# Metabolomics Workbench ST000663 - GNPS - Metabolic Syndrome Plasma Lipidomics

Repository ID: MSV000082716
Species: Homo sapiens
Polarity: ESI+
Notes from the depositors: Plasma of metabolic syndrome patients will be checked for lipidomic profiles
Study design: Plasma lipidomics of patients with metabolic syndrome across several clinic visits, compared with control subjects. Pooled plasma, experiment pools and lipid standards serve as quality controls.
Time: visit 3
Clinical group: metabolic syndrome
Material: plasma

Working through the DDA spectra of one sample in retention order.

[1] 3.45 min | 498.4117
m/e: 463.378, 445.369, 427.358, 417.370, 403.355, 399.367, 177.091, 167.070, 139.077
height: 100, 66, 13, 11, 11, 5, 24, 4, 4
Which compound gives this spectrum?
Ion C29H56NO5+, likely [M+NH4]+ of C29H52O5; structure open. (p = 0.97).
Annotated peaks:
  463.378 C29H51O4+ loss of H2O + NH3
  445.369 C29H49O3+ loss of 2 H2O + NH3
  427.358 C29H47O2+ loss of H9NO3
  417.370 C28H49O2+ loss of CH7NO3
  403.355 C27H47O2+ loss of C2H9NO3
  177.091 C11H13O2+
  167.070 C9H11O3+

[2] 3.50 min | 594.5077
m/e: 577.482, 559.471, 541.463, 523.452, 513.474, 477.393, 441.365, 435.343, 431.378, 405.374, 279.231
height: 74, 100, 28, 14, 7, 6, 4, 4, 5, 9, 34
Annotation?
Ion C36H68NO5+, likely [M+NH4]+ of C36H64O5; structure open. (p = 0.85).
Annotated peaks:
  577.482 C36H65O5+ loss of NH3
  559.471 C36H63O4+ loss of H2O + NH3
  541.463 C36H61O3+ loss of 2 H2O + NH3
  523.452 C36H59O2+ loss of H9NO3
  477.393 C30H53O4+
  405.374 C27H49O2+
  279.231 C18H31O2+

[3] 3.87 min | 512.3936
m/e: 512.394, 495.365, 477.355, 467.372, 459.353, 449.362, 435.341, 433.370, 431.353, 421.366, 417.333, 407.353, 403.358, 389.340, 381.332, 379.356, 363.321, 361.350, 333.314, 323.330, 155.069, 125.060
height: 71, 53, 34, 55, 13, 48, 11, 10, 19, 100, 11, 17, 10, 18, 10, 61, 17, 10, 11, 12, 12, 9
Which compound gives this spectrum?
Ion C29H54NO6+, likely [M+NH4]+ of C29H50O6; structure open. (p = 0.88).
Annotated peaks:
  512.394 precursor
  495.365 C29H51O6+ loss of NH3
  477.355 C29H49O5+ loss of H2O + NH3
  467.372 C28H51O5+ loss of CH3NO
  449.362 C28H49O4+ loss of CH5NO2
  433.370 C28H49O3+ loss of CH5NO3
  431.353 C28H47O3+ loss of CH7NO3
  421.366 C27H49O3+ loss of C2H5NO3
  407.353 C26H47O3+
  403.358 C27H47O2+
  389.340 C26H45O2+
  379.356 C25H47O2+
  333.314 C23H41O+
  323.330 C22H43O+
  155.069 C8H11O3+
  125.060 C7H9O2+

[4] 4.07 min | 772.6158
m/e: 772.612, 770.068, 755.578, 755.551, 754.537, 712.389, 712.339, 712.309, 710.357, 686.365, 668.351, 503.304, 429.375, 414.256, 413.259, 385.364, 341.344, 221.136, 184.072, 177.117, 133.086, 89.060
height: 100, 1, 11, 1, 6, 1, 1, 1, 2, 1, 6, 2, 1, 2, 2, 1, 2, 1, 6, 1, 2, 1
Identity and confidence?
ether phosphatidylcholine; PC O-36:2; C44H86NO7P; [M+H]+.
Annotated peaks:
  772.612 precursor
  184.072 C9H12O4+•

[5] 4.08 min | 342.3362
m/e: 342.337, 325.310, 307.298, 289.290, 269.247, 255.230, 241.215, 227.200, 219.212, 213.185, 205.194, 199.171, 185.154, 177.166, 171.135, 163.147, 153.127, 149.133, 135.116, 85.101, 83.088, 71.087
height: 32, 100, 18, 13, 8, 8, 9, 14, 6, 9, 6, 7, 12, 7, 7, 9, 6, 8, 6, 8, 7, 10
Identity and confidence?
Composition C21H44NO2+; not identified further. (p = 0.99).
Candidates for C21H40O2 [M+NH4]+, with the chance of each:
  10-[(1R,2S)-2-octylcyclopropyl]decanoic acid, CCCCCCCCC1CC1CCCCCCCCCC(=O)O: 10%
  something else: 90%
Annotated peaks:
  342.337 precursor
  325.310 C21H41O2+ loss of NH3
  307.298 C21H39O+ loss of H2O + NH3
  289.290 C21H37+ loss of 2 H2O + NH3
  269.247 C17H33O2+ loss of C4H11N
  241.215 C15H29O2+
  227.200 C14H27O2+
  213.185 C13H25O2+
  185.154 C11H21O2+
  153.127 C10H17O+
  149.133 C11H17+
  135.116 C10H15+
  85.101 C6H13+

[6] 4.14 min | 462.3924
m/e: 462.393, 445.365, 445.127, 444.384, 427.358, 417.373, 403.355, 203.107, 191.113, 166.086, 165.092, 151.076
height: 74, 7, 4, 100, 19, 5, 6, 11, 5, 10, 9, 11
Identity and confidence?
Tentative composition C29H52NO3+. (p = 0.67).
Annotated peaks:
  462.393 precursor
  445.365 C29H49O3+ loss of NH3
  444.384 C29H50NO2+ loss of H2O
  427.358 C29H47O2+ loss of H2O + NH3
  417.373 C28H49O2+ loss of CH3NO
  403.355 C27H47O2+ loss of C2H5NO
  203.107 C13H15O2+
  166.086 C9H12NO2+
  165.092 C10H13O2+
  151.076 C9H11O2+

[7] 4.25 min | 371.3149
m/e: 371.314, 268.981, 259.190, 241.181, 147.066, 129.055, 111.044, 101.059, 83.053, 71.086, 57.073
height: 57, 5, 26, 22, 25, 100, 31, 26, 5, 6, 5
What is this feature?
Composition C22H43O4+; not identified further. Class: Fatty Acyls. (p = 1.00).
Annotated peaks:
  371.314 precursor
  259.190 C14H27O4+
  241.181 C14H25O3+
  129.055 C6H9O3+
  111.044 C6H7O2+
  101.059 C5H9O2+
  71.086 C5H11+

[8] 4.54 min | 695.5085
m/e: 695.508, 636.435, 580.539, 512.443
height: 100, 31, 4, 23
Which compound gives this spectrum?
Ion C37H73N2NaO6P+, likely [M+Na]+ of C37H73N2O6P; structure open. Class: Sphingolipids. (p = 0.99).
Annotated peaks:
  695.508 precursor
  636.435 C34H64NNaO6P+ loss of C3H9N

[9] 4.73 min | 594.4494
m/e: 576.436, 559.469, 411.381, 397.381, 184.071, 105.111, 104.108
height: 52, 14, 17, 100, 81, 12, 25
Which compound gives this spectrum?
Lipid: LPC 23:0 (C31H64NO7P, [M+H]+).
Annotated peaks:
  576.436 C31H63NO6P+ loss of H2O
  411.381 C26H51O3+
  397.381 C29H49+

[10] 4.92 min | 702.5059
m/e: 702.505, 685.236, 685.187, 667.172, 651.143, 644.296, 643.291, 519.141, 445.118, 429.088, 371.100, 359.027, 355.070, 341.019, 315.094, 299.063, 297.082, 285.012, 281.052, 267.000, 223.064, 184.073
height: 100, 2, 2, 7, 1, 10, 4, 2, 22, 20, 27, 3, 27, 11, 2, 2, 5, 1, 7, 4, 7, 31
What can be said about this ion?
Fragments are those of a phosphatidylcholine. Mass fits PC 30:2, C38H72NO8P, as [M+H]+.
Annotated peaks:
  702.505 precursor
  223.064 C14H9NO2+•
  184.073 C5H15NO4P+

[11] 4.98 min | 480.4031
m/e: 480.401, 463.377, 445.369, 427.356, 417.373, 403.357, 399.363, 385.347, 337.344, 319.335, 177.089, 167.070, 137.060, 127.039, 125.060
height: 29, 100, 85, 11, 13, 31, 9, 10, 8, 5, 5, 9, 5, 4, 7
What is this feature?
Composition C29H54NO4+; not identified further. (p = 1.00).
Annotated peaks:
  480.401 precursor
  463.377 C29H51O4+ loss of NH3
  445.369 C29H49O3+ loss of H2O + NH3
  427.356 C29H47O2+ loss of 2 H2O + NH3
  417.373 C28H49O2+ loss of CH5NO2
  403.357 C27H47O2+ loss of C2H7NO2
  399.363 C28H47O+ loss of CH7NO3
  385.347 C27H45O+ loss of C2H9NO3
  337.344 C23H45O+
  319.335 C23H43+
  167.070 C9H11O3+
  137.060 C8H9O2+
  127.039 C6H7O3+
  125.060 C7H9O2+

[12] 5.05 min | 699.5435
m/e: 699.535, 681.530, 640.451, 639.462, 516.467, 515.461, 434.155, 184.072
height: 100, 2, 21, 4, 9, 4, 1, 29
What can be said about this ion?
[M+H]+ of SM 34:3;O2, C39H75N2O6P (rule-based lipid annotation). Only the total of carbons and double bonds is known.
Annotated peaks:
  699.535 precursor
  681.530 C39H74N2O5P+ loss of H2O
  639.462 C36H66NO6P+•
  184.072 C5H15NO4P+

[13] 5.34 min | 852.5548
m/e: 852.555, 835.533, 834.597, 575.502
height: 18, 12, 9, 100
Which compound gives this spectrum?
Fragments are those of a phosphatidylinositol. Mass fits PI 34:2, C43H79O13P, as [M+NH4]+. Sum composition; the individual chains are not resolved.
Annotated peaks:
  852.555 precursor
  835.533 C43H80O13P+ loss of NH3
  575.502 C37H67O4+

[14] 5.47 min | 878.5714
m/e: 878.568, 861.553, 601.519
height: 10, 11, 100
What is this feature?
Ion C45H85NO13P+, likely [M+NH4]+ of C45H81O13P; structure open. Class: Glycerophospholipids. (p = 1.00).
Annotated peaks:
  878.568 precursor
  861.553 C45H82O13P+ loss of NH3
  601.519 C39H69O4+

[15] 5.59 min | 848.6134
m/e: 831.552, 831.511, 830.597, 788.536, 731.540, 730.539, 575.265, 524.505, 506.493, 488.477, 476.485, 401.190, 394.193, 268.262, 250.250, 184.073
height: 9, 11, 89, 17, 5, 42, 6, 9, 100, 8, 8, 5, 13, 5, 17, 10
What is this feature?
Lipid Hex2Cer 33:1;O2 (C45H85NO13, [M+H]+); chains and positions are not fixed. (p = 0.93).
Annotated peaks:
  830.597 C45H84NO12+ loss of H2O
  730.539 C44H74O8+•
  524.505 C33H66NO3+
  506.493 C33H64NO2+
  476.485 C32H62NO+
  394.193 C28H26O2+•
  268.262 C17H34NO+

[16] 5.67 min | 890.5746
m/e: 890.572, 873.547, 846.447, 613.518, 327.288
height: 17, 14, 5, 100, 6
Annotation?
PI 37:4, C46H81O13P, [M+NH4]+; phosphatidylinositol by its class-specific fragments. Only the total of carbons and double bonds is known.
Annotated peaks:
  890.572 precursor
  873.547 C46H82O13P+ loss of NH3
  613.518 C40H69O4+
  327.288 C20H39O3+

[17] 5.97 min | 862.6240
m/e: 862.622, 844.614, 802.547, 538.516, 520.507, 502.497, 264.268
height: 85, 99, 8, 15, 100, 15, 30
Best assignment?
C46H87NO13, seen as [M+H]+: Hex2Cer 18:1;O2/16:0. Compound class: dihexosylceramide.
Annotated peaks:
  862.622 precursor
  538.516 C34H68NO3+
  520.507 C34H66NO2+
  502.497 C34H64NO+
  264.268 C18H34N+

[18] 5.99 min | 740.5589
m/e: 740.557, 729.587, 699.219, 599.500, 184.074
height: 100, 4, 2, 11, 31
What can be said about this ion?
Lipid: PC O-34:4 (C42H78NO7P, [M+H]+).
Annotated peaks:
  740.557 precursor
  599.500 C39H67O4+
  184.074 C5H15NO4P+

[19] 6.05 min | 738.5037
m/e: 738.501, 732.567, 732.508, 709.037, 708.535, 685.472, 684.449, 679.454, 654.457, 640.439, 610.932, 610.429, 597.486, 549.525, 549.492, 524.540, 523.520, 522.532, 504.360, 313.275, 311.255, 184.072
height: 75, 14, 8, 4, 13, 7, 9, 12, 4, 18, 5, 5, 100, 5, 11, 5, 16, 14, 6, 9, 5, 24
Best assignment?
Composition C41H73NO8P+; not identified further. Class: Glycerophospholipids. (p = 0.97).
Annotated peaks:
  738.501 precursor
  679.454 C38H66NO7P+•
  597.486 C39H65O4+
  549.525 C36H69O3+
  549.492 C38H63NO+•
  504.360 C30H51NO3P+
  313.275 C19H37O3+
  184.072 C5H15NO4P+

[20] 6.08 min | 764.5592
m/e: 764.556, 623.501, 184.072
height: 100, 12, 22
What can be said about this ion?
Level 3: PC O-36:6 | C44H78NO7P | [M+H]+. Sum composition; the individual chains are not resolved.
Annotated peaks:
  764.556 precursor
  184.072 C5H15NO4P+

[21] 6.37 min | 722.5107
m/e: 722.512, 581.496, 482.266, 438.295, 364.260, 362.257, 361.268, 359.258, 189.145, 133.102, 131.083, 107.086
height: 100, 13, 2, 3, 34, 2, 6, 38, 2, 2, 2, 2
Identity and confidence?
Ion C41H73NO7P+, likely [M+H]+ of C41H72NO7P; structure open. Class: Glycerophospholipids. (p = 0.98).
Annotated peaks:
  722.512 precursor
  581.496 C39H65O3+
  482.266 C25H41NO6P+
  438.295 C21H45NO6P+
  364.260 C18H39NO4P+
  359.258 C23H35O3+
  107.086 C8H11+

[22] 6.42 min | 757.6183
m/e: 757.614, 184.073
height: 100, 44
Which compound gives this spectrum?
Fragments are those of a sphingomyelin. Mass fits SM 38:2;O2, C43H85N2O6P, as [M+H]+.
Annotated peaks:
  757.614 precursor
  184.073 C5H15NO4P+

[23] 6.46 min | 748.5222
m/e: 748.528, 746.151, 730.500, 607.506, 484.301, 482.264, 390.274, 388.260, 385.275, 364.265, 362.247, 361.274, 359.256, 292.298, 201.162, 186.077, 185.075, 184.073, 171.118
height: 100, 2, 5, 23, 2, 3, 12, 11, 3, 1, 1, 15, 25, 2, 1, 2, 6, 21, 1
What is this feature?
Composition C43H75NO7P+; not identified further. Class: Glycerophospholipids. (p = 1.00).
Annotated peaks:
  748.528 precursor
  482.264 C25H41NO6P+
  390.274 C20H41NO4P+
  385.275 C25H37O3+
  364.265 C25H34NO+
  361.274 C23H37O3+
  359.256 C23H35O3+
  292.298 C20H38N+
  201.162 C15H21+
  184.073 C5H15NO4P+

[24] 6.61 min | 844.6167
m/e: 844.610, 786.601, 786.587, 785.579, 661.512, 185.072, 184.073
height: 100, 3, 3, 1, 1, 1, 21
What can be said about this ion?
Level 3: PC O-42:8 | C50H86NO7P | [M+H]+.
Annotated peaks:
  786.587 C48H83O6P+•
  785.579 C48H82O6P+ loss of C2H5NO
  661.512 C37H74O7P+
  184.073 C5H15NO4P+

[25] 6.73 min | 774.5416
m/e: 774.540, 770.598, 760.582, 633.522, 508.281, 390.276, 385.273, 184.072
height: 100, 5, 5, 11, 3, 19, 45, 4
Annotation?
Composition C45H77NO7P+; not identified further. Class: Glycerophospholipids. (p = 1.00).
Annotated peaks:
  774.540 precursor
  508.281 C27H43NO6P+
